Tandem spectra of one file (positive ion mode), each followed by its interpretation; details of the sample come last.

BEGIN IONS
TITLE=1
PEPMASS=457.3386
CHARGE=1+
72.0813 33 C4H10N+
86.0969 100 C5H12N+
185.1644 20 C10H21N2O+
199.1810 15 C11H23N2O+
213.1589 14
227.1756 6 C12H23N2O2+
231.1703 7 C11H23N2O3+
245.1854 7
303.3326 5
452.9364 5
END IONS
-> Ion C23H45N4O5+, likely [M+H]+ of C23H44N4O5; structure open. Confidence 0.98. It comes off at 5.6 min.

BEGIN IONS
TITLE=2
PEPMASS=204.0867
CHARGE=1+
61.0291 9 C2H5O2+ (C6H9NO3 lost)
84.0449 89 C4H6NO+ (C4H8O4 lost)
96.0447 7 C5H6NO+ (C3H8O4 lost)
98.0602 9 C5H8NO+ (C3H6O4 lost)
126.0551 100 C6H8NO2+ (C2H6O3 lost)
138.0549 64 C7H8NO2+ (CH6O3 lost)
144.0656 21 C6H10NO3+ (C2H4O2 lost)
168.0658 5 C8H10NO3+ (2 H2O lost)
186.0747 4
204.0856 6 C8H14NO5+ (precursor)
END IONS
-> N-acetylglucosamine, C8H15NO6, [M+H-H2O]+, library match (level 2). SMILES CC(O)=NC1C(O)OC(CO)C(O)C1O. Belongs to Organooxygen compounds. It comes off at 5.2 min.

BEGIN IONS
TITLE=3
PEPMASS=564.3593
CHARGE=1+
70.0657 7
86.0967 8
87.0445 9 C4H7O2+
89.0602 100 C4H9O2+ (*CCOCCO)
133.0860 37 C6H13O3+ (*CCOCCOCCO)
165.1708 5
177.1127 5 C8H17O4+ (*CCOCCOCCOCCO)
216.7657 20
287.1191 4
303.3262 11
END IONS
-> dodecaethylene glycol, OCCOCCOCCOCCOCCOCCOCCOCCOCCOCCOCCOCCO; C24H50O13, [M+NH4]+. No standard was run. Class: Organooxygen compounds. Confidence 0.92. It comes off at 5.1 min.
Candidates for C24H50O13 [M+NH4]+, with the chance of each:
dodecaethylene glycol, OCCOCCOCCOCCOCCOCCOCCOCCOCCOCCOCCOCCO (92%)
something else (8%)

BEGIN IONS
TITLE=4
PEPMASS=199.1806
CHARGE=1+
55.0548 5 C4H7+ (C7H16N2O lost)
69.0705 3
72.0449 6 C3H6NO+ (C8H17N lost)
74.0970 100 C4H12N+ (C7H11NO lost)
83.0863 9 C6H11+ (C5H12N2O lost)
86.0969 14 C5H12N+ (C6H11NO lost)
100.0760 31 C5H10NO+ (C6H13N lost)
193.9476 2
194.9434 10
199.1805 29 C11H23N2O+ (precursor)
END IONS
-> Ion C11H23N2O+, likely [M+H]+ of C11H22N2O; structure open. Class: Organic carbonic acids and derivatives. Confidence 0.95. It comes off at 4.7 min.
Candidates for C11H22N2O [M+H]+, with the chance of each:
3-cyclohexyl-1,1-diethylurea, CCN(CC)C(=O)NC1CCCCC1 (20%)
something else (80%)

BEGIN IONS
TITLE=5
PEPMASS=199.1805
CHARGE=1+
69.0705 5 C5H9+ (C6H14N2O lost)
72.0450 6 C3H6NO+ (C8H17N lost)
72.0814 8 C4H10N+ (C7H13NO lost)
74.0970 100 C4H12N+ (C7H11NO lost)
83.0859 5 C6H11+ (C5H12N2O lost)
86.0970 20 C5H12N+ (C6H11NO lost)
100.0761 31 C5H10NO+ (C6H13N lost)
181.0856 3
194.9438 10
199.1802 30 C11H23N2O+ (precursor)
END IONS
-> Composition C11H23N2O+; not identified further. Confidence 1.00. It comes off at 4.4 min.

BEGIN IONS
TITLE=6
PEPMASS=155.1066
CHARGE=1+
55.0549 16 C4H7+ (C5H8O2 lost)
57.0342 5 C3H5O+ (C6H10O lost)
59.0498 6 C3H7O+ (C6H8O lost)
67.0548 100 C5H7+ (C4H8O2 lost)
72.9376 5
81.0703 16 C6H9+ (C3H6O2 lost)
83.0861 7 C6H11+ (C3H4O2 lost)
95.0860 7 C7H11+ (C2H4O2 lost)
109.1014 29 C8H13+ (CH2O2 lost)
113.9641 6
END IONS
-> Composition C9H15O2+; not identified further. Possibly formed in the source. Confidence 1.00. It comes off at 4.6 min.

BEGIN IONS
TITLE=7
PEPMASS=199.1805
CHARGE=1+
55.0548 4
69.0704 9 C5H9+ (C6H14N2O lost)
72.0449 6 C3H6NO+ (C8H17N lost)
72.0814 3
74.0970 88 C4H12N+ (C7H11NO lost)
83.0860 7 C6H11+ (C5H12N2O lost)
86.0969 100 C5H12N+ (C6H11NO lost)
100.0761 27 C5H10NO+ (C6H13N lost)
194.9436 6
199.1806 27 C11H23N2O+ (precursor)
END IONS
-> Ion C11H23N2O+, likely [M+H]+ of C11H22N2O; structure open. Class: Organic carbonic acids and derivatives. Confidence 0.87. It comes off at 4.8 min.
Candidates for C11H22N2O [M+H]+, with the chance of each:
3-cyclohexyl-1,1-diethylurea, CCN(CC)C(=O)NC1CCCCC1 (20%)
something else (80%)

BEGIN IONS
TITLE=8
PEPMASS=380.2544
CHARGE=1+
74.0970 23 C4H12N+
136.0757 8 C8H10NO+
138.0914 40 C8H12NO+
152.0708 17 C8H10NO2+
164.0706 100 C9H10NO2+
170.0809 12 C8H12NO3+
182.0818 40 C9H12NO3+ (C11H22N2O lost)
218.8913 11
289.1555 5
307.1656 17 C16H23N2O4+ (C4H11N lost)
END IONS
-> Best ion formula, uncertain: C20H34N3O4+. Confidence 0.52. It comes off at 5.5 min.
Candidates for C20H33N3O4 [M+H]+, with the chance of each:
Celiprolol, CCN(CC)C(=O)Nc1ccc(OCC(O)CNC(C)(C)C)c(C(C)=O)c1 (22%)
something else (78%)

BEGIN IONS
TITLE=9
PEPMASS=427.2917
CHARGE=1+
70.0657 15 C4H8N+
72.0814 74 C4H10N+
86.0970 100 C5H12N+
116.0709 54 C5H10NO2+
136.0751 4
171.1492 61 C9H19N2O+
185.1649 11 C10H21N2O+
199.1443 61 C10H19N2O2+
213.1596 9 C11H21N2O2+
229.1550 16 C11H21N2O3+ (C10H18N2O2 lost)
END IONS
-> Ion C21H39N4O5+, likely [M+H]+ of C21H38N4O5; structure open. Confidence 0.97. It comes off at 4.3 min.
Candidates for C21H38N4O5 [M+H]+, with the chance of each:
CC(C)CC(N)C(=O)NC(C(=O)NC(C(=O)N1CCCC1C(=O)O)C(C)C)C(C)C (in silico) (5%)
CCC(C)C(N)C(=O)NC(C(=O)NC(C(=O)N1CCCC1C(=O)O)C(C)C)C(C)C (in silico) (5%)
something else (90%)

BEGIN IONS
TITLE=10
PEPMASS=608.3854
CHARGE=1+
70.0658 7
86.0971 7
87.0447 7 C4H7O2+
89.0602 100 C4H9O2+ (*CCOCCO)
107.9192 5
133.0864 30 C6H13O3+ (*CCOCCOCCO)
177.1131 7 C8H17O4+ (*CCOCCOCCOCCO)
191.2412 5
303.3337 13
308.1769 4
END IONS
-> HO-PEG13-OH, OCCOCCOCCOCCOCCOCCOCCOCCOCCOCCOCCOCCOCCO; C26H54O14, [M+NH4]+. No standard was run. Class: Organooxygen compounds. Confidence 0.94. It comes off at 5.3 min.
Candidates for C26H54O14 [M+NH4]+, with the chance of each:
HO-PEG13-OH, OCCOCCOCCOCCOCCOCCOCCOCCOCCOCCOCCOCCOCCO (94%)
something else (6%)

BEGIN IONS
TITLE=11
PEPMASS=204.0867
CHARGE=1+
61.0292 11 C2H5O2+ (C6H9NO3 lost)
84.0449 93 C4H6NO+ (C4H8O4 lost)
96.0446 5 C5H6NO+ (C3H8O4 lost)
98.0604 7 C5H8NO+ (C3H6O4 lost)
109.0285 4 C6H5O2+ (C2H9NO3 lost)
126.0552 100 C6H8NO2+ (C2H6O3 lost)
138.0550 60 C7H8NO2+ (CH6O3 lost)
144.0655 21 C6H10NO3+ (C2H4O2 lost)
168.0656 9 C8H10NO3+ (2 H2O lost)
204.0862 4 C8H14NO5+ (precursor)
END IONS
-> [M+H-H2O]+, C8H15NO6, CC(O)=NC1C(O)OC(CO)C(O)C1O, N-acetylglucosamine [level 2] No standard was run, so an isomer is possible. Belongs to Organooxygen compounds. It comes off at 5.3 min.

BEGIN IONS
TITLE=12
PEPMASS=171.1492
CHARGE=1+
55.0551 10 C4H7+ (C5H12N2O lost)
69.0703 3
72.0450 88 C3H6NO+ (C6H13N lost)
83.0860 25 C6H11+ (C3H8N2O lost)
89.0714 100 C3H9N2O+ (C6H10 lost)
93.0703 3
97.0650 2
111.0808 3
148.9766 2
171.1492 93 C9H19N2O+ (precursor)
END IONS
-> Ion C9H19N2O+, likely [M+H]+ of C9H18N2O; structure open. Confidence 0.90. It comes off at 5.4 min.
Candidates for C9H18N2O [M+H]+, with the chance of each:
3-Cyclohexyl-1,1-dimethylurea, CN(C)C(=O)NC1CCCCC1 (28%)
something else (72%)

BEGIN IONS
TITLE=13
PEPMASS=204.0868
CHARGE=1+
61.0291 9 C2H5O2+ (C6H9NO3 lost)
76.0306 4
84.0448 85 C4H6NO+ (C4H8O4 lost)
96.0450 9 C5H6NO+ (C3H8O4 lost)
98.0605 7 C5H8NO+ (C3H6O4 lost)
126.0551 100 C6H8NO2+ (C2H6O3 lost)
138.0549 79 C7H8NO2+ (CH6O3 lost)
144.0656 23 C6H10NO3+ (C2H4O2 lost)
168.0657 6 C8H10NO3+ (2 H2O lost)
204.0857 6 C8H14NO5+ (precursor)
END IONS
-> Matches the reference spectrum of N-acetylglucosamine. Formula C8H15NO6, ion [M+H-H2O]+, structure CC(O)=NC1C(O)OC(CO)C(O)C1O. Belongs to Organooxygen compounds. It comes off at 4.7 min.

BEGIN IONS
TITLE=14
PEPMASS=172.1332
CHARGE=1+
59.0498 5 C3H7O+ (C6H11NO lost)
67.0548 68 C5H7+ (C4H11NO2 lost)
73.0476 5
81.0704 7 C6H9+ (C3H9NO2 lost)
83.0860 8 C6H11+ (C3H7NO2 lost)
91.0575 5
95.0860 7 C7H11+ (C2H7NO2 lost)
109.1015 100 C8H13+ (CH5NO2 lost)
119.0856 8 C9H11+ (2 H2O + NH3 lost)
155.1067 7 C9H15O2+ (NH3 lost)
END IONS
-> Composition C9H18NO2+; not identified further. Confidence 1.00. It comes off at 4.9 min.

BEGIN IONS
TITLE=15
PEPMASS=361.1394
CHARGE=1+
199.1228 11 C13H15N2+ (C5H6O6 lost)
200.0944 11 C12H12N2O+•
213.1021 8 C13H13N2O+ (C5H8O5 lost)
227.1178 15 C14H15N2O+ (C4H6O5 lost)
255.1127 40 C15H15N2O2+ (C3H6O4 lost)
273.1232 100 C15H17N2O3+ (C3H4O3 lost)
283.1077 36 C16H15N2O3+ (C2H6O3 lost)
301.1181 50 C16H17N2O4+ (C2H4O2 lost)
333.1441 10
361.1388 12 C18H21N2O6+ (precursor)
END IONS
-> Ion C18H21N2O6+, likely [M+H]+ of C18H20N2O6; structure open. Confidence 0.97. It comes off at 5.3 min.
Candidates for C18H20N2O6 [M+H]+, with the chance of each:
CC1=C(CCC(=O)O)C(=Cc2[nH]c(C=O)c(C)c2CCC(=O)O)NC1=O (in silico) (9%)
Cc1c(-c2[nH]c(C=O)c(CCC(=O)O)c2C)[nH]c(C=O)c1CCC(=O)O (in silico) (3%)
Cc1c(C=O)[nH]c(-c2[nH]c(C=O)c(C)c2CCC(=O)O)c1CCC(=O)O (in silico) (3%)
something else (85%)

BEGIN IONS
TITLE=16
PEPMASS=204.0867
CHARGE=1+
61.0290 10 C2H5O2+ (C6H9NO3 lost)
84.0449 96 C4H6NO+ (C4H8O4 lost)
96.0448 7 C5H6NO+ (C3H8O4 lost)
97.0290 3 C5H5O2+ (C3H9NO3 lost)
98.0606 7 C5H8NO+ (C3H6O4 lost)
126.0551 100 C6H8NO2+ (C2H6O3 lost)
138.0549 63 C7H8NO2+ (CH6O3 lost)
144.0655 21 C6H10NO3+ (C2H4O2 lost)
168.0659 6 C8H10NO3+ (2 H2O lost)
204.0872 5 C8H14NO5+ (precursor)
END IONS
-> [M+H-H2O]+ of N-acetylglucosamine (C8H15NO6); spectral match. CC(O)=NC1C(O)OC(CO)C(O)C1O Isomers are not excluded. Compound class: Organic oxygen compounds > Organooxygen compounds. It comes off at 5.4 min.

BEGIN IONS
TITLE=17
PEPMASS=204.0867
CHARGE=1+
61.0290 8 C2H5O2+ (C6H9NO3 lost)
84.0449 96 C4H6NO+ (C4H8O4 lost)
96.0448 4 C5H6NO+ (C3H8O4 lost)
98.0601 8 C5H8NO+ (C3H6O4 lost)
126.0551 100 C6H8NO2+ (C2H6O3 lost)
138.0549 59 C7H8NO2+ (CH6O3 lost)
144.0654 16 C6H10NO3+ (C2H4O2 lost)
168.0656 5 C8H10NO3+ (2 H2O lost)
186.0762 3 C8H12NO4+ (H2O lost)
204.0863 5 C8H14NO5+ (precursor)
END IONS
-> Putatively N-acetylglucosamine (C8H15NO6, [M+H-H2O]+): CC(O)=NC1C(O)OC(CO)C(O)C1O. It comes off at 5.1 min.

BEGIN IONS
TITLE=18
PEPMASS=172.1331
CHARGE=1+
55.0549 5 C4H7+ (C5H11NO2 lost)
59.0498 5 C3H7O+ (C6H11NO lost)
67.0548 73 C5H7+ (C4H11NO2 lost)
81.0704 8 C6H9+ (C3H9NO2 lost)
83.0860 9 C6H11+ (C3H7NO2 lost)
95.0859 8 C7H11+ (C2H7NO2 lost)
109.1014 100 C8H13+ (CH5NO2 lost)
119.0858 6 C9H11+ (2 H2O + NH3 lost)
137.0960 4 C9H13O+ (H2O + NH3 lost)
155.1064 7 C9H15O2+ (NH3 lost)
END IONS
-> Composition C9H18NO2+; not identified further. Confidence 1.00. It comes off at 4.8 min.

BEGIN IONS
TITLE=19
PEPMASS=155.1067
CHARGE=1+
55.0549 14 C4H7+ (C5H8O2 lost)
59.0498 5 C3H7O+ (C6H8O lost)
67.0549 100 C5H7+ (C4H8O2 lost)
72.9377 8
81.0704 15 C6H9+ (C3H6O2 lost)
83.0859 6 C6H11+ (C3H4O2 lost)
95.0861 6 C7H11+ (C2H4O2 lost)
109.0651 13 C7H9O+ (C2H6O lost)
109.1015 26 C8H13+ (CH2O2 lost)
113.9638 9
END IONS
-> Ion C9H15O2+, likely [M+H]+ of C9H14O2; structure open. Confidence 0.91. It comes off at 4.9 min.

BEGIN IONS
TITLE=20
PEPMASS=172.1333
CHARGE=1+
67.0549 70 C5H7+ (C4H11NO2 lost)
72.0452 11
73.0474 22
81.0705 9 C6H9+ (C3H9NO2 lost)
83.0862 12 C6H11+ (C3H7NO2 lost)
89.0714 10
91.0582 22
109.1015 100 C8H13+ (CH5NO2 lost)
148.9770 10
155.1070 8 C9H15O2+ (NH3 lost)
END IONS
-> Composition C9H18NO2+; not identified further. Confidence 1.00. It comes off at 4.6 min.

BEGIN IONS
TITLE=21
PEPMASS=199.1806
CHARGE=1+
55.0550 4
72.0451 6 C3H6NO+ (C8H17N lost)
72.0815 6 C4H10N+ (C7H13NO lost)
74.0970 100 C4H12N+ (C7H11NO lost)
83.0861 8 C6H11+ (C5H12N2O lost)
86.0968 9 C5H12N+ (C6H11NO lost)
100.0761 34 C5H10NO+ (C6H13N lost)
193.9473 4
194.9432 10
199.1803 25 C11H23N2O+ (precursor)
END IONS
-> Ion C11H23N2O+, likely [M+H]+ of C11H22N2O; structure open. Class: Organic carbonic acids and derivatives. Confidence 0.94. It comes off at 4.5 min.
Candidates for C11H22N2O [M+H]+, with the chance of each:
3-cyclohexyl-1,1-diethylurea, CCN(CC)C(=O)NC1CCCCC1 (20%)
something else (80%)

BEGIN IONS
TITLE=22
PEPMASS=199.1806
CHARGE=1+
69.0706 4
72.0451 8 C3H6NO+ (C8H17N lost)
72.0814 3
74.0970 100 C4H12N+ (C7H11NO lost)
83.0862 8 C6H11+ (C5H12N2O lost)
86.0967 9 C5H12N+ (C6H11NO lost)
100.0760 33 C5H10NO+ (C6H13N lost)
123.0802 2
194.9430 10
199.1805 27 C11H23N2O+ (precursor)
END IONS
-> Ion C11H23N2O+, likely [M+H]+ of C11H22N2O; structure open. Class: Organic carbonic acids and derivatives. Confidence 0.94. It comes off at 4.6 min.
Candidates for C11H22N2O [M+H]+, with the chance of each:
3-cyclohexyl-1,1-diethylurea, CCN(CC)C(=O)NC1CCCCC1 (20%)
something else (80%)

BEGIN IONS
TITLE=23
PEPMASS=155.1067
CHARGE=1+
55.0549 15 C4H7+ (C5H8O2 lost)
57.0341 4 C3H5O+ (C6H10O lost)
59.0498 5 C3H7O+ (C6H8O lost)
67.0548 100 C5H7+ (C4H8O2 lost)
81.0704 17 C6H9+ (C3H6O2 lost)
83.0860 8 C6H11+ (C3H4O2 lost)
91.0547 4 C7H7+ (C2H8O2 lost)
95.0860 6 C7H11+ (C2H4O2 lost)
109.1014 27 C8H13+ (CH2O2 lost)
111.0808 4
END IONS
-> Ion C9H15O2+, likely [M+H]+ of C9H14O2; structure open. Confidence 0.84. It comes off at 4.7 min.

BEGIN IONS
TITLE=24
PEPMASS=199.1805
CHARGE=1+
69.0706 4
72.0451 7 C3H6NO+ (C8H17N lost)
74.0970 100 C4H12N+ (C7H11NO lost)
83.0860 8 C6H11+ (C5H12N2O lost)
86.0970 9 C5H12N+ (C6H11NO lost)
97.0653 3
100.0760 27 C5H10NO+ (C6H13N lost)
193.9456 2
194.9443 7
199.1808 23 C11H23N2O+ (precursor)
END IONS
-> Ion C11H23N2O+, likely [M+H]+ of C11H22N2O; structure open. Confidence 0.95. It comes off at 5.0 min.
Candidates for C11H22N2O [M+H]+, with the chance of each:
3-cyclohexyl-1,1-diethylurea, CCN(CC)C(=O)NC1CCCCC1 (20%)
something else (80%)

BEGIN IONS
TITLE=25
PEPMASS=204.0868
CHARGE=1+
61.0289 8 C2H5O2+ (C6H9NO3 lost)
84.0449 79 C4H6NO+ (C4H8O4 lost)
96.0447 6 C5H6NO+ (C3H8O4 lost)
98.0601 7 C5H8NO+ (C3H6O4 lost)
108.9192 2
126.0550 100 C6H8NO2+ (C2H6O3 lost)
138.0551 58 C7H8NO2+ (CH6O3 lost)
144.0656 20 C6H10NO3+ (C2H4O2 lost)
168.0652 8 C8H10NO3+ (2 H2O lost)
204.0853 4 C8H14NO5+ (precursor)
END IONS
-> Neutral formula C8H15NO6 ([M+H-H2O]+); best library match N-acetylglucosamine, SMILES CC(O)=NC1C(O)OC(CO)C(O)C1O. It comes off at 5.0 min.

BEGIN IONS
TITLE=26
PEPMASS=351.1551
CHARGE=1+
70.0659 10 C4H8N+
86.0970 19 C5H12N+
152.0705 13 C8H10NO2+ (C9H13NO4 lost)
259.1080 18 C14H15N2O3+ (C3H8O3 lost)
273.1232 15 C15H17N2O3+ (C2H6O3 lost)
291.1328 7
301.1182 37 C16H17N2O4+ (CH6O2 lost)
302.1005 8
319.1286 100 C16H19N2O5+ (CH4O lost)
351.1548 6 C17H23N2O6+ (precursor)
END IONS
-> Ion C17H23N2O6+, likely [M+H]+ of C17H22N2O6; structure open. Confidence 0.75. It comes off at 4.7 min.

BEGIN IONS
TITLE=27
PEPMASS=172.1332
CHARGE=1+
55.0548 5 C4H7+ (C5H11NO2 lost)
59.0498 6 C3H7O+ (C6H11NO lost)
67.0548 74 C5H7+ (C4H11NO2 lost)
81.0704 7 C6H9+ (C3H9NO2 lost)
83.0861 8 C6H11+ (C3H7NO2 lost)
95.0860 7 C7H11+ (C2H7NO2 lost)
109.1015 100 C8H13+ (CH5NO2 lost)
119.0857 6 C9H11+ (2 H2O + NH3 lost)
137.0960 4 C9H13O+ (H2O + NH3 lost)
155.1066 7 C9H15O2+ (NH3 lost)
END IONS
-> Composition C9H18NO2+; not identified further. Confidence 1.00. It comes off at 4.6 min.

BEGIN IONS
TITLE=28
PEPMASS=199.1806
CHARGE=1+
55.0549 2
69.0705 4 C5H9+ (C6H14N2O lost)
72.0450 6 C3H6NO+ (C8H17N lost)
74.0970 100 C4H12N+ (C7H11NO lost)
83.0860 7 C6H11+ (C5H12N2O lost)
86.0970 14 C5H12N+ (C6H11NO lost)
100.0761 28 C5H10NO+ (C6H13N lost)
193.9473 4
194.9438 9
199.1805 26 C11H23N2O+ (precursor)
END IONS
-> Ion C11H23N2O+, likely [M+H]+ of C11H22N2O; structure open. Class: Organic carbonic acids and derivatives. Confidence 0.94. It comes off at 4.9 min.
Candidates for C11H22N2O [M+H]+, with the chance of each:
3-cyclohexyl-1,1-diethylurea, CCN(CC)C(=O)NC1CCCCC1 (20%)
something else (80%)

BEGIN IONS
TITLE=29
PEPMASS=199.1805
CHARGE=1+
55.0549 3
69.0705 2
72.0449 6 C3H6NO+ (C8H17N lost)
74.0970 100 C4H12N+ (C7H11NO lost)
83.0861 10 C6H11+ (C5H12N2O lost)
86.0967 4 C5H12N+ (C6H11NO lost)
100.0761 29 C5H10NO+ (C6H13N lost)
193.9473 3
194.9437 8
199.1807 23 C11H23N2O+ (precursor)
END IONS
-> Composition C11H23N2O+; not identified further. Confidence 1.00. It comes off at 5.1 min.

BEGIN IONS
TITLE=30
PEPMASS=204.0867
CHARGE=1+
61.0290 11 C2H5O2+ (C6H9NO3 lost)
84.0449 86 C4H6NO+ (C4H8O4 lost)
96.0446 8 C5H6NO+ (C3H8O4 lost)
98.0603 7 C5H8NO+ (C3H6O4 lost)
109.0287 3 C6H5O2+ (C2H9NO3 lost)
126.0550 100 C6H8NO2+ (C2H6O3 lost)
138.0550 56 C7H8NO2+ (CH6O3 lost)
144.0655 22 C6H10NO3+ (C2H4O2 lost)
168.0655 6 C8H10NO3+ (2 H2O lost)
204.0862 5 C8H14NO5+ (precursor)
END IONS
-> C8H15NO6, seen as [M+H-H2O]+. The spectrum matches N-acetylglucosamine, CC(O)=NC1C(O)OC(CO)C(O)C1O (MSI level 2). (Organooxygen compounds). It comes off at 5.0 min.

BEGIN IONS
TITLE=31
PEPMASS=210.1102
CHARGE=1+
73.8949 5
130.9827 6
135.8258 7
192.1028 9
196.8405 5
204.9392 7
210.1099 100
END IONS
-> Unassigned. It comes off at 4.7 min.

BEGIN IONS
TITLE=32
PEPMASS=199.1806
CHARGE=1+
55.0549 3
72.0448 7 C3H6NO+ (C8H17N lost)
74.0970 100 C4H12N+ (C7H11NO lost)
83.0859 8 C6H11+ (C5H12N2O lost)
86.0969 7 C5H12N+ (C6H11NO lost)
100.0761 28 C5H10NO+ (C6H13N lost)
117.1026 3
184.0629 17
194.9435 6
199.1808 23 C11H23N2O+ (precursor)
END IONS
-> Composition C11H23N2O+; not identified further. Class: Organic carbonic acids and derivatives. Confidence 1.00. It comes off at 5.6 min.

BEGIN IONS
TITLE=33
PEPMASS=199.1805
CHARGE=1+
69.0704 4 C5H9+ (C6H14N2O lost)
72.0449 5 C3H6NO+ (C8H17N lost)
74.0970 100 C4H12N+ (C7H11NO lost)
83.0861 7 C6H11+ (C5H12N2O lost)
86.0969 10 C5H12N+ (C6H11NO lost)
100.0761 29 C5H10NO+ (C6H13N lost)
184.0630 45
185.0713 6
194.9440 8
199.1805 28 C11H23N2O+ (precursor)
END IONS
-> Ion C11H23N2O+, likely [M+H]+ of C11H22N2O; structure open. Class: Organic carbonic acids and derivatives. Confidence 0.92. It comes off at 5.5 min.
Candidates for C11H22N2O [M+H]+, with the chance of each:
3-cyclohexyl-1,1-diethylurea, CCN(CC)C(=O)NC1CCCCC1 (20%)
something else (80%)

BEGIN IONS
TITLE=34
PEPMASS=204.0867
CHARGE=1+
61.0292 7 C2H5O2+ (C6H9NO3 lost)
84.0449 86 C4H6NO+ (C4H8O4 lost)
96.0448 9 C5H6NO+ (C3H8O4 lost)
98.0603 9 C5H8NO+ (C3H6O4 lost)
101.8750 3
126.0551 100 C6H8NO2+ (C2H6O3 lost)
138.0550 77 C7H8NO2+ (CH6O3 lost)
144.0658 25 C6H10NO3+ (C2H4O2 lost)
168.0654 9 C8H10NO3+ (2 H2O lost)
204.0860 3 C8H14NO5+ (precursor)
END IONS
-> Level 2: N-acetylglucosamine | C8H15NO6 | [M+H-H2O]+ | CC(O)=NC1C(O)OC(CO)C(O)C1O No standard was run, so an isomer is possible. It comes off at 4.9 min.

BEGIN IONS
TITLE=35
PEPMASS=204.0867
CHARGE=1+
61.0291 8 C2H5O2+ (C6H9NO3 lost)
84.0449 88 C4H6NO+ (C4H8O4 lost)
96.0451 7 C5H6NO+ (C3H8O4 lost)
98.0605 7 C5H8NO+ (C3H6O4 lost)
109.0283 3 C6H5O2+ (C2H9NO3 lost)
126.0551 100 C6H8NO2+ (C2H6O3 lost)
138.0550 60 C7H8NO2+ (CH6O3 lost)
144.0657 19 C6H10NO3+ (C2H4O2 lost)
168.0663 6 C8H10NO3+ (2 H2O lost)
204.0858 5 C8H14NO5+ (precursor)
END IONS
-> Putatively N-acetylglucosamine (C8H15NO6, [M+H-H2O]+): CC(O)=NC1C(O)OC(CO)C(O)C1O. It comes off at 5.5 min.

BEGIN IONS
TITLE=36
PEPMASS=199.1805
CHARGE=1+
69.0704 3
72.0449 6 C3H6NO+ (C8H17N lost)
74.0970 100 C4H12N+ (C7H11NO lost)
83.0861 8 C6H11+ (C5H12N2O lost)
86.0967 7 C5H12N+ (C6H11NO lost)
100.0760 27 C5H10NO+ (C6H13N lost)
172.9423 2
193.9476 2
194.9432 8
199.1805 23 C11H23N2O+ (precursor)
END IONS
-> Composition C11H23N2O+; not identified further. Class: Organic carbonic acids and derivatives. Confidence 1.00. It comes off at 5.2 min.

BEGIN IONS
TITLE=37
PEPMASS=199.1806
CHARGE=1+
69.0705 5 C5H9+ (C6H14N2O lost)
72.0450 7 C3H6NO+ (C8H17N lost)
74.0970 100 C4H12N+ (C7H11NO lost)
83.0860 10 C6H11+ (C5H12N2O lost)
86.0968 17 C5H12N+ (C6H11NO lost)
100.0761 29 C5H10NO+ (C6H13N lost)
135.0802 4
193.9471 4
194.9431 10
199.1805 26 C11H23N2O+ (precursor)
END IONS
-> Ion C11H23N2O+, likely [M+H]+ of C11H22N2O; structure open. Confidence 0.93. It comes off at 4.3 min.
Candidates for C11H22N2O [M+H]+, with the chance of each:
3-cyclohexyl-1,1-diethylurea, CCN(CC)C(=O)NC1CCCCC1 (20%)
something else (80%)

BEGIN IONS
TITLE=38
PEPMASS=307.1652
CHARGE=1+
124.0759 4
126.0915 4 C7H12NO+ (C9H11NO3 lost)
136.0758 17 C8H10NO+ (C8H13NO3 lost)
138.0914 43 C8H12NO+ (C8H11NO3 lost)
152.0706 17 C8H10NO2+ (C8H13NO2 lost)
164.0705 100 C9H10NO2+ (C7H13NO2 lost)
170.0811 3
182.0812 17 C9H12NO3+ (C7H11NO lost)
END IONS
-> Composition C16H23N2O4+; not identified further. Confidence 0.99. It comes off at 5.5 min.

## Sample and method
Source: Tolypothrix tenuis SAG 94.79
Acquired on: Q Exactive HF
Study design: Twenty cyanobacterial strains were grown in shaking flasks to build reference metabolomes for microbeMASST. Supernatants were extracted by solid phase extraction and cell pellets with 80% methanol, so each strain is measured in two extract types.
Material: culture supernatant
Setting: shaking flask culture
Extract: solid phase extraction
Dataset: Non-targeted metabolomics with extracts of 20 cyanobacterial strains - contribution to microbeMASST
